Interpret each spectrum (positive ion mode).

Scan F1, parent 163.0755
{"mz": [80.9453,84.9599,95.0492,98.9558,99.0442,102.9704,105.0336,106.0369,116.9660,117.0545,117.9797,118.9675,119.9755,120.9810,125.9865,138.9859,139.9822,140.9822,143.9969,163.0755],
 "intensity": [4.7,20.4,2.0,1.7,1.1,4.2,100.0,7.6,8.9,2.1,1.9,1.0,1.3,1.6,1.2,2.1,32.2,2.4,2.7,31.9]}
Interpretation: The ion is C10H11O2+. Elutes at 13 s.
Structure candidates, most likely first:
- 0.20 Benzoylacetone, CC(=O)CC(=O)c1ccccc1 as [M+H]+
- 0.06 3-hydroxypropyl benzoate, O=C(OCCCO)c1ccccc1 as [M+H-H2O]+
- 0.06 2-hydroxypropyl benzoate, CC(O)COC(=O)c1ccccc1 as [M+H-H2O]+
- 0.04 Allyl benzoate, C=CCOC(=O)c1ccccc1 as [M+H]+
- 0.64 something else

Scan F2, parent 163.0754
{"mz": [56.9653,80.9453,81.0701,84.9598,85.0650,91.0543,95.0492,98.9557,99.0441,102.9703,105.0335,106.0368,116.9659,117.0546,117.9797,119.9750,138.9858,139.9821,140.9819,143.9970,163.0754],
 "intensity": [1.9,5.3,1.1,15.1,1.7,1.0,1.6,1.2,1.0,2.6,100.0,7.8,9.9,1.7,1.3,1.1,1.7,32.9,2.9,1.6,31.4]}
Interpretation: The ion is C10H11O2+. Elutes at 36 s.
Structure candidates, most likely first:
- 0.30 Benzoylacetone, CC(=O)CC(=O)c1ccccc1 as [M+H]+
- 0.04 2-hydroxypropyl benzoate, CC(O)COC(=O)c1ccccc1 as [M+H-H2O]+
- 0.66 something else

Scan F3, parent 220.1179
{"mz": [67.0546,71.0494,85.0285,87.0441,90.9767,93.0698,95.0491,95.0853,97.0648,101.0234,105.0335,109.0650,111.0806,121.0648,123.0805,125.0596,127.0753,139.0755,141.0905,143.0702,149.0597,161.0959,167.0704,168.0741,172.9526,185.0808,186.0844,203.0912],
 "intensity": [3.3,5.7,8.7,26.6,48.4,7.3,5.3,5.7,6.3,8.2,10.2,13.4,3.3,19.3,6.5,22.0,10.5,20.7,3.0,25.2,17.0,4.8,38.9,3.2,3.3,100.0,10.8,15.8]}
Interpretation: Fragments: 185.0808 C9H13O4+, 167.0704 C9H11O3+, 143.0702 C7H11O3+, 139.0755 C8H11O2+, 125.0596 C7H9O2+, 87.0441 C4H7O2+. C9H18NO5+; most likely C9H14O5 as [M+NH4]+. No structure assigned. Elutes at 50 s.
Structure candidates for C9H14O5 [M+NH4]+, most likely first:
- 0.04 3-hydroxy-4-(6-oxooxan-2-yl)butanoic acid, O=C(O)CC(O)CC1CCCC(=O)O1
- 0.04 4-oxononanedioic acid, O=C(O)CCCCC(=O)CCC(=O)O
- 0.03 O=C(O)CCC1CCC(CC(=O)O)O1 (in silico)
- 0.89 something else

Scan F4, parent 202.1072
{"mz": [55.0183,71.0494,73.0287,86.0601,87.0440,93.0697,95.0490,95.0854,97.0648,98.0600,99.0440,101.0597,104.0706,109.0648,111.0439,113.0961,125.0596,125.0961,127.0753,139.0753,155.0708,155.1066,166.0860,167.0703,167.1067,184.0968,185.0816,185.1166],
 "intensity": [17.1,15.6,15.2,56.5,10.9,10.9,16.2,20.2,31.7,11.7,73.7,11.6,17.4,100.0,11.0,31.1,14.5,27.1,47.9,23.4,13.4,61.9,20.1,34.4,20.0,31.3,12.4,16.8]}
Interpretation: Main product ions: 109.0648 C7H9O+, 99.0440 C5H7O2+, 86.0601 C4H8NO+. The ion is C9H16NO4+. Elutes at 51 s.

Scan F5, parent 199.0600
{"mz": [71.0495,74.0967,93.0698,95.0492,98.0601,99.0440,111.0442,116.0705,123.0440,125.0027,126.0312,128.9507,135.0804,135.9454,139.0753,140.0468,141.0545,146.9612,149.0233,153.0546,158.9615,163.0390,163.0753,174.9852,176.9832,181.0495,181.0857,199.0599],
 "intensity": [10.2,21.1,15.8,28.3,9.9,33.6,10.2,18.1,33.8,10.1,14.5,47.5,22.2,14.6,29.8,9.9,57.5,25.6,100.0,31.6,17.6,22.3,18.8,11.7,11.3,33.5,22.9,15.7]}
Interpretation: Peaks explained: 149.0233 C8H5O3+, 141.0545 C7H9O3+. C9H11O5+; most likely C9H10O5 as [M+H]+. No structure assigned. Elutes at 56 s.

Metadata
Organism or sample type: Homo sapiens
Instrument: Q Exactive
Study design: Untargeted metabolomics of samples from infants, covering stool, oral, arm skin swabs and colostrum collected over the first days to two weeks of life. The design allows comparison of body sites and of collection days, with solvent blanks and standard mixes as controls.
Time: day 2
Extract: ethanol-water (9:1)
Method: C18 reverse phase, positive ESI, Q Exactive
Material: arm skin swab
